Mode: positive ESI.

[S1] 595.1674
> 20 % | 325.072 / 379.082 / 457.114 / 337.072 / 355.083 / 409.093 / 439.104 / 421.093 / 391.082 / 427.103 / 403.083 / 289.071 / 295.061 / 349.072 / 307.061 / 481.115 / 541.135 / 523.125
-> Neutral formula C27H30O15 ([M+H]+); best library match Vicenin 2, SMILES O=c1cc(-c2ccc(O)cc2)oc2c(C3OC(CO)C(O)C(O)C3O)c(O)c(C3OC(CO)C(O)C(O)C3O)c(O)c12. Could also be 5,7-dihydroxy-3-(4-hydroxyphenyl)-6,8-bis[3,4,5-trihydroxy-6-(hydroxymethyl)oxan-2-yl]chromen-4-one (O=c1c(-c2ccc(O)cc2)coc2c(C3OC(CO)C(O)C(O)C3O)c(O)c(C3OC(CO)C(O)C(O)C3O)c(O)c12). Class: Flavonoids. It comes off at 184 s.
Annotated peaks: 541.135: C27H25O12+; 523.125: C27H23O11+; 481.115: C25H21O10+; 457.114: C23H21O10+; 427.103: C22H19O9+; 355.083: C19H15O7+; 337.072: C19H13O6+; 325.072: C18H13O6+; 307.061: C18H11O5+; 295.061: C17H11O5+

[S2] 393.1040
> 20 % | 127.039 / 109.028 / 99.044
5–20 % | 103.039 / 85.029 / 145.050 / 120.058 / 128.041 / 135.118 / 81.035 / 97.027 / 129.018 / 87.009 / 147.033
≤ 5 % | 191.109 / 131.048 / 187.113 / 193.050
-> Ion formula C15H21O12+; adduct and structure open. It comes off at 185 s.
Annotated peaks: 193.050: C10H9O4+; 145.050: C6H9O4+; 135.118: C10H15+; 129.018: C5H5O4+; 127.039: C6H7O3+; 120.058: C8H8O+•; 109.028: C6H5O2+; 103.039: C4H7O3+; 99.044: C5H7O2+; 87.009: C3H3O3+; 85.029: C4H5O2+; 81.035: C5H5O+

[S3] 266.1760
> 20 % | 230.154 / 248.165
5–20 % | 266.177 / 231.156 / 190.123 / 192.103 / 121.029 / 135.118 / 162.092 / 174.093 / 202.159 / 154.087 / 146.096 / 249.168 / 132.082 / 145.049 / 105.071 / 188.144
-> Ion formula C15H24NO3+; adduct and structure open. It comes off at 186 s.
Annotated peaks: 266.177: C15H24NO3+ precursor; 248.165: C15H22NO2+; 230.154: C15H20NO+; 202.159: C14H20N+; 192.103: C11H14NO2+; 190.123: C12H16NO+; 188.144: C13H18N+; 162.092: C10H12NO+; 154.087: C8H12NO2+; 146.096: C10H12N+; 135.118: C10H15+; 132.082: C9H10N+; 121.029: C7H5O2+; 105.071: C8H9+

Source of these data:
Source given for the study: food metagenome
Acquired on: maXis
Preparation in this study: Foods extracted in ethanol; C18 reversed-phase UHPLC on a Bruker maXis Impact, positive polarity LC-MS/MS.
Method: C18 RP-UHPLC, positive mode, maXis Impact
Material: food
Dose: 1x dilution
Extract: ethanol
Study: FOOD Project - Plate 1
